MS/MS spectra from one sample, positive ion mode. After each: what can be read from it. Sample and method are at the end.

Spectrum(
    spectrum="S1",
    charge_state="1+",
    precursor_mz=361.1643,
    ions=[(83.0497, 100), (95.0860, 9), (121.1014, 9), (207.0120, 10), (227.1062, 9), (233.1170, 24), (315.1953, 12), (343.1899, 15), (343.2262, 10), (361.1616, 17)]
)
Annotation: C20H25O6+; most likely C20H24O6 as [M+H]+. No structure assigned. RT 8.9 min.
Peaks: 83.0497 = C5H7O+; 95.0860 = C7H11+; 121.1014 = C9H13+; 227.1062 = C15H15O2+ (loss of C5H10O4); 233.1170 = C14H17O3+ (loss of C6H8O3); 361.1616 = C20H25O6+ (precursor)

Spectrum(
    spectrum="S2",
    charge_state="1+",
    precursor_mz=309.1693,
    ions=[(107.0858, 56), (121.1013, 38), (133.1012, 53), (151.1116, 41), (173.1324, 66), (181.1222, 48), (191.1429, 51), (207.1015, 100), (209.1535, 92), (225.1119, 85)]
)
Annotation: Ion formula C17H25O5+; adduct and structure open. RT 8.9 min.
Peaks: 107.0858 = C8H11+; 121.1013 = C9H13+ (loss of C8H12O5); 133.1012 = C10H13+ (loss of C7H12O5); 151.1116 = C10H15O+ (loss of C7H10O4); 173.1324 = C13H17+ (loss of C4H8O5); 181.1222 = C11H17O2+ (loss of C6H8O3); 191.1429 = C13H19O+ (loss of C4H6O4); 207.1015 = C12H15O3+ (loss of C5H10O2); 209.1535 = C13H21O2+ (loss of C4H4O3); 225.1119 = C12H17O4+ (loss of C5H8O)

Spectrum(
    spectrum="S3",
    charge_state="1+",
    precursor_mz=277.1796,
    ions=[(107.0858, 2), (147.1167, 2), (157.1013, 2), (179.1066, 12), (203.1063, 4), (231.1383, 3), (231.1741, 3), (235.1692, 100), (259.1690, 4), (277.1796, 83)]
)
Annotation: Ion formula C17H25O3+; adduct and structure open. RT 8.9 min.
Peaks: 179.1066 = C11H15O2+ (loss of C6H10O); 203.1063 = C13H15O2+ (loss of C4H10O); 235.1692 = C15H23O2+ (loss of C2H2O); 277.1796 = C17H25O3+ (precursor)

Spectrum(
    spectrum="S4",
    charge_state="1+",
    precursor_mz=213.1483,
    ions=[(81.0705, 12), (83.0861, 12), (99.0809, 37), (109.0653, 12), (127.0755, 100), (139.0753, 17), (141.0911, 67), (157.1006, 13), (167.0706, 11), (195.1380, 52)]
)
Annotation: Ion formula C12H21O3+; adduct and structure open. RT 8.9 min.
Peaks: 81.0705 = C6H9+ (loss of C6H12O3); 83.0861 = C6H11+ (loss of C6H10O3); 99.0809 = C6H11O+ (loss of C6H10O2); 109.0653 = C7H9O+ (loss of C5H12O2); 127.0755 = C7H11O2+ (loss of C5H10O); 139.0753 = C8H11O2+ (loss of C4H10O); 141.0911 = C8H13O2+ (loss of C4H8O); 195.1380 = C12H19O2+ (loss of H2O)

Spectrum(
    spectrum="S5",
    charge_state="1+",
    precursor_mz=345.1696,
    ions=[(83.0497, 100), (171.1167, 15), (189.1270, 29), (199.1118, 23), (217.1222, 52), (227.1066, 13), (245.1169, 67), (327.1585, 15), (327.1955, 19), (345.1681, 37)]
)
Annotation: Ion formula C20H25O5+; adduct and structure open. Likely class: Prenol lipids. RT 8.9 min.
Peaks: 83.0497 = C5H7O+; 171.1167 = C13H15+ (loss of C7H10O5); 189.1270 = C13H17O+ (loss of C7H8O4); 199.1118 = C14H15O+ (loss of C6H10O4); 217.1222 = C14H17O2+ (loss of C6H8O3); 227.1066 = C15H15O2+ (loss of C5H10O3); 245.1169 = C15H17O3+ (loss of C5H8O2); 345.1681 = C20H25O5+ (precursor)

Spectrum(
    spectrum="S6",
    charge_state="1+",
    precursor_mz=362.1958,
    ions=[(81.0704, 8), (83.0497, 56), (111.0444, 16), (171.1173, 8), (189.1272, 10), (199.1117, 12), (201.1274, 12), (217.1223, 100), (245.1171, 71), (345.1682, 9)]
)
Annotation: Ion formula C20H28NO5+; adduct and structure open. Likely class: Prenol lipids. RT 9.0 min.
Peaks: 81.0704 = C6H9+; 83.0497 = C5H7O+; 111.0444 = C6H7O2+; 171.1173 = C13H15+ (loss of C7H13NO5); 189.1272 = C13H17O+ (loss of C7H11NO4); 199.1117 = C14H15O+ (loss of C6H13NO4); 201.1274 = C14H17O+ (loss of C6H11NO4); 217.1223 = C14H17O2+ (loss of C6H11NO3); 245.1171 = C15H17O3+ (loss of C5H11NO2)

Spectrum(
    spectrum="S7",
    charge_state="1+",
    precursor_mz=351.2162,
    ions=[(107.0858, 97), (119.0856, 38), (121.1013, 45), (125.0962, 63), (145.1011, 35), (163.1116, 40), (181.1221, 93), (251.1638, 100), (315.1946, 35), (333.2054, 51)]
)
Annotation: C20H31O5+; most likely C20H30O5 as [M+H]+. No structure assigned. RT 9.0 min.
Peaks: 107.0858 = C8H11+; 119.0856 = C9H11+; 121.1013 = C9H13+; 125.0962 = C8H13O+; 145.1011 = C11H13+; 163.1116 = C11H15O+ (loss of C9H16O4); 181.1221 = C11H17O2+ (loss of C9H14O3); 251.1638 = C15H23O3+ (loss of C5H8O2)

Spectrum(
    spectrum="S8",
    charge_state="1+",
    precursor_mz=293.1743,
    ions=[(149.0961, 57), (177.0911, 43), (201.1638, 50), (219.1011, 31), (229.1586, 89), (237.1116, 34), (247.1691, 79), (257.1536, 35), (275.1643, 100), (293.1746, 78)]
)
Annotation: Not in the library, but it fragments like parthenolide (C=C1C(=O)OC2C1CCC(C)=CCCC1(C)OC21) offset by +44.0262 = +C2H4O. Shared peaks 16, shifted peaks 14. So [M+H]+ of C17H24O4. The formula is firmer than the structure. RT 9.0 min.
Peaks: 149.0961 = C10H13O+ (loss of C7H12O3); 177.0911 = C11H13O2+ (loss of C6H12O2); 219.1011 = C13H15O3+ (loss of C4H10O); 229.1586 = C16H21O+ (loss of CH2O2 + H2O); 247.1691 = C16H23O2+ (loss of CH2O2); 257.1536 = C17H21O2+ (loss of 2 H2O); 275.1643 = C17H23O3+ (loss of H2O); 293.1746 = C17H25O4+ (precursor)

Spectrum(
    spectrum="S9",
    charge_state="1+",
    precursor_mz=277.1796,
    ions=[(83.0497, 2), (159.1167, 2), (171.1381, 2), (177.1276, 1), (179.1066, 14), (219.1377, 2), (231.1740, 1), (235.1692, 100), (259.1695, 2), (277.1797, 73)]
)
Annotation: Ion formula C17H25O3+; adduct and structure open. RT 9.0 min.
Peaks: 179.1066 = C11H15O2+ (loss of C6H10O); 235.1692 = C15H23O2+ (loss of C2H2O); 277.1797 = C17H25O3+ (precursor)

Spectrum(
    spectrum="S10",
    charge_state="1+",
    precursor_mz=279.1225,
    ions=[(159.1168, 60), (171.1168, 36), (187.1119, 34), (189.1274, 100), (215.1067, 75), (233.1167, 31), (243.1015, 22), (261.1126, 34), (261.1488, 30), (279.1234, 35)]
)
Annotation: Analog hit: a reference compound | CC1C(=O)OC2C1CCC1(C)C(=O)C(=O)C(O)C(C)C21 | [M+H]+ | delta -2.0157 | -H2. 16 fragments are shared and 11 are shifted. So [M+H]+ of C15H18O5. Treat the relationship as a lead only. RT 9.0 min.
Peaks: 159.1168 = C12H15+ (loss of C3H4O5); 171.1168 = C13H15+ (loss of C2H4O5); 187.1119 = C13H15O+ (loss of C2H4O4); 189.1274 = C13H17O+ (loss of C2H2O4); 215.1067 = C14H15O2+ (loss of CH2O2 + H2O); 233.1167 = C14H17O3+ (loss of CH2O2); 243.1015 = C15H15O3+ (loss of 2 H2O); 261.1126 = C15H17O4+ (loss of H2O); 279.1234 = C15H19O5+ (precursor)

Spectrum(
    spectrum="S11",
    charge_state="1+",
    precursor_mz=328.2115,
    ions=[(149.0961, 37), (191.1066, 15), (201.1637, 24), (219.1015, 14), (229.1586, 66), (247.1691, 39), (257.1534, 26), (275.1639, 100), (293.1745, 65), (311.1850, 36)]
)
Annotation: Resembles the [M+NH4]+ spectrum of Isolactarorufin (CC1(C)CC2C(C1)C(C)(O)C13CC1(COC3=O)C2O, m/z 284.1856); the precursor differs by +C2H4O. 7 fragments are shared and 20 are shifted. Ion C17H30NO5+, neutral C17H26O5. The scaffold is a hypothesis. RT 9.0 min.
Peaks: 149.0961 = C10H13O+ (loss of C7H17NO4); 229.1586 = C16H21O+ (loss of CH9NO4); 247.1691 = C16H23O2+ (loss of CH7NO3); 257.1534 = C17H21O2+ (loss of H9NO3); 275.1639 = C17H23O3+ (loss of 2 H2O + NH3); 293.1745 = C17H25O4+ (loss of H2O + NH3); 311.1850 = C17H27O5+ (loss of NH3)

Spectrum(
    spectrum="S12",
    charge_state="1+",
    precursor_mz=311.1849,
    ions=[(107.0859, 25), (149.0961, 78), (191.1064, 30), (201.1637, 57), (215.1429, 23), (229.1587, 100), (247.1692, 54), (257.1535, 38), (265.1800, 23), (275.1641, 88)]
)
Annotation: Ion formula C17H27O5+; adduct and structure open. RT 9.1 min.
Peaks: 107.0859 = C8H11+; 149.0961 = C10H13O+ (loss of C7H14O4); 191.1064 = C12H15O2+ (loss of C5H12O3); 201.1637 = C15H21+ (loss of C2H6O5); 215.1429 = C15H19O+ (loss of C2H8O4); 229.1587 = C16H21O+ (loss of CH6O4); 247.1692 = C16H23O2+ (loss of CH2O2 + H2O); 257.1535 = C17H21O2+ (loss of 3 H2O); 265.1800 = C16H25O3+ (loss of CH2O2); 275.1641 = C17H23O3+ (loss of 2 H2O)

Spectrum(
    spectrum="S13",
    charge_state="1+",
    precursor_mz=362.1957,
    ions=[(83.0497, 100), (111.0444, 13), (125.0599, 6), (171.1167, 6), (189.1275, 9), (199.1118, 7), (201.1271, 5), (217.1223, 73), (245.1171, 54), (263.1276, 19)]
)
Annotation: Ion formula C20H28NO5+; adduct and structure open. Likely class: Prenol lipids. RT 9.1 min.
Peaks: 83.0497 = C5H7O+; 111.0444 = C6H7O2+; 125.0599 = C7H9O2+; 171.1167 = C13H15+ (loss of C7H13NO5); 189.1275 = C13H17O+ (loss of C7H11NO4); 199.1118 = C14H15O+ (loss of C6H13NO4); 201.1271 = C14H17O+ (loss of C6H11NO4); 217.1223 = C14H17O2+ (loss of C6H11NO3); 245.1171 = C15H17O3+ (loss of C5H11NO2); 263.1276 = C15H19O4+ (loss of C5H9NO)

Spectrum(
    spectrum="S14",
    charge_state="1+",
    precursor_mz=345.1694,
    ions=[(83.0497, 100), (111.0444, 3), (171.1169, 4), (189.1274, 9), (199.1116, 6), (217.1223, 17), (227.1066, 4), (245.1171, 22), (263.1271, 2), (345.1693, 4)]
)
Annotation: Ion formula C20H25O5+; adduct and structure open. Likely class: Prenol lipids. RT 9.1 min.
Peaks: 83.0497 = C5H7O+; 189.1274 = C13H17O+ (loss of C7H8O4); 199.1116 = C14H15O+ (loss of C6H10O4); 217.1223 = C14H17O2+ (loss of C6H8O3); 245.1171 = C15H17O3+ (loss of C5H8O2); 345.1693 = C20H25O5+ (precursor)

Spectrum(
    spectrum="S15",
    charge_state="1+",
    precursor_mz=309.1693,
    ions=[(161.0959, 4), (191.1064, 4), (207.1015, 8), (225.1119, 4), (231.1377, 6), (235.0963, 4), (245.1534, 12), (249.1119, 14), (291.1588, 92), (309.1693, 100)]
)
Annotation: C17H25O5+; most likely C17H24O5 as [M+H]+. No structure assigned. RT 9.1 min.
Peaks: 161.0959 = C11H13O+ (loss of C6H12O4); 191.1064 = C12H15O2+ (loss of C5H10O3); 207.1015 = C12H15O3+ (loss of C5H10O2); 225.1119 = C12H17O4+ (loss of C5H8O); 231.1377 = C15H19O2+ (loss of C2H6O3); 235.0963 = C13H15O4+ (loss of C4H10O); 245.1534 = C16H21O2+ (loss of CH2O2 + H2O); 249.1119 = C14H17O4+ (loss of C3H8O); 291.1588 = C17H23O4+ (loss of H2O); 309.1693 = C17H25O5+ (precursor)

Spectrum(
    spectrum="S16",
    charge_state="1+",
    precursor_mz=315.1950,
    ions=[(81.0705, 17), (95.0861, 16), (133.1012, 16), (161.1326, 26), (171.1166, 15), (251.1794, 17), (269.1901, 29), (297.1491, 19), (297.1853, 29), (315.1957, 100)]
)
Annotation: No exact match. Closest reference: 7-hydroxy-10-(hydroxymethyl)-4,8,11,15-tetramethylbicyclo[11.2.0]pentadeca-4,8,14-trien-6-one, CC1=CC(=O)C(O)C(C)=CC(CO)C(C)CC2C=C(C)C2CC1 ([M+H-2H2O]+ 283.2056), shifted by +31.9898 (+O2). 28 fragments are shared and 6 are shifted. Ion formula C20H27O3+. The link is tentative. RT 9.2 min.
Peaks: 81.0705 = C6H9+; 95.0861 = C7H11+; 133.1012 = C10H13+ (loss of C10H14O3); 161.1326 = C12H17+ (loss of C8H10O3); 171.1166 = C13H15+ (loss of C7H12O3); 297.1853 = C20H25O2+ (loss of H2O); 315.1957 = C20H27O3+ (precursor)

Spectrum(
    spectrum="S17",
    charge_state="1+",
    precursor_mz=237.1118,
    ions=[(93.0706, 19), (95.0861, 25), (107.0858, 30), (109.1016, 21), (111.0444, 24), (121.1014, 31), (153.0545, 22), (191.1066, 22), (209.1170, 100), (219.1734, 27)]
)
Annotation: Ion formula C13H17O4+; adduct and structure open. RT 9.3 min.
Peaks: 93.0706 = C7H9+ (loss of C6H8O4); 95.0861 = C7H11+ (loss of C6H6O4); 107.0858 = C8H11+ (loss of C5H6O4); 109.1016 = C8H13+ (loss of C5H4O4); 111.0444 = C6H7O2+ (loss of C7H10O2); 121.1014 = C9H13+ (loss of C4H4O4); 153.0545 = C8H9O3+ (loss of C5H8O); 191.1066 = C12H15O2+ (loss of CH2O2); 209.1170 = C12H17O3+ (loss of CO)

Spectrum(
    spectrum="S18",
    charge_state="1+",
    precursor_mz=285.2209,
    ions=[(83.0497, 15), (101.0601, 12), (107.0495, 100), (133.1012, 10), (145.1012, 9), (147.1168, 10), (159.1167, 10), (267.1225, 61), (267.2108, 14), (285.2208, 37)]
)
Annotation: Ion formula C20H29O+; adduct and structure open. RT 9.3 min.
Peaks: 83.0497 = C5H7O+; 107.0495 = C7H7O+ (loss of C13H22); 133.1012 = C10H13+ (loss of C10H16O); 145.1012 = C11H13+ (loss of C9H16O); 147.1168 = C11H15+ (loss of C9H14O); 159.1167 = C12H15+ (loss of C8H14O); 267.2108 = C20H27+ (loss of H2O); 285.2208 = C20H29O+ (precursor)

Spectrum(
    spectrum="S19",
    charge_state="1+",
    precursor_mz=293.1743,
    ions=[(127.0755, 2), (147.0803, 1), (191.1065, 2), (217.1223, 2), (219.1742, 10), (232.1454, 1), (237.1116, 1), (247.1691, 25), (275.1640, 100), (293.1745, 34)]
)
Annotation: C17H25O4+; most likely C17H24O4 as [M+H]+. No structure assigned. RT 9.3 min.
Peaks: 219.1742 = C15H23O+ (loss of C2H2O3); 247.1691 = C16H23O2+ (loss of CH2O2); 275.1640 = C17H23O3+ (loss of H2O); 293.1745 = C17H25O4+ (precursor)

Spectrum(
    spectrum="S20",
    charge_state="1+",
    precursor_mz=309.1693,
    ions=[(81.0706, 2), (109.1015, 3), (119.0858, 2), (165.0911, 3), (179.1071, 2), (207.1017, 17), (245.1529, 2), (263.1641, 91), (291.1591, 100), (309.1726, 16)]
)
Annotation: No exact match. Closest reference: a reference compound, CC(C(=O)O)=C1CCC2(C)CCC(O)C(C)C2C1=O ([M+H]+ 267.1591), shifted by +42.0106 (+C2H2O). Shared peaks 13, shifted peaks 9. That gives C17H24O5 ([M+H]+). Treat the relationship as a lead only. RT 9.3 min.
Peaks: 81.0706 = C6H9+; 109.1015 = C8H13+; 119.0858 = C9H11+ (loss of C8H14O5); 165.0911 = C10H13O2+ (loss of C7H12O3); 179.1071 = C11H15O2+ (loss of C6H10O3); 263.1641 = C16H23O3+ (loss of CH2O2); 291.1591 = C17H23O4+ (loss of H2O); 309.1726 = C17H25O5+ (precursor)

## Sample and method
Source given for the study: environmental samples
Mass spectrometer: Q Exactive
Preparation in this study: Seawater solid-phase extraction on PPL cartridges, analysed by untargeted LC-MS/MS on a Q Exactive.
Material: coastal sea water DOM
Extract: PPL solid-phase extraction
Data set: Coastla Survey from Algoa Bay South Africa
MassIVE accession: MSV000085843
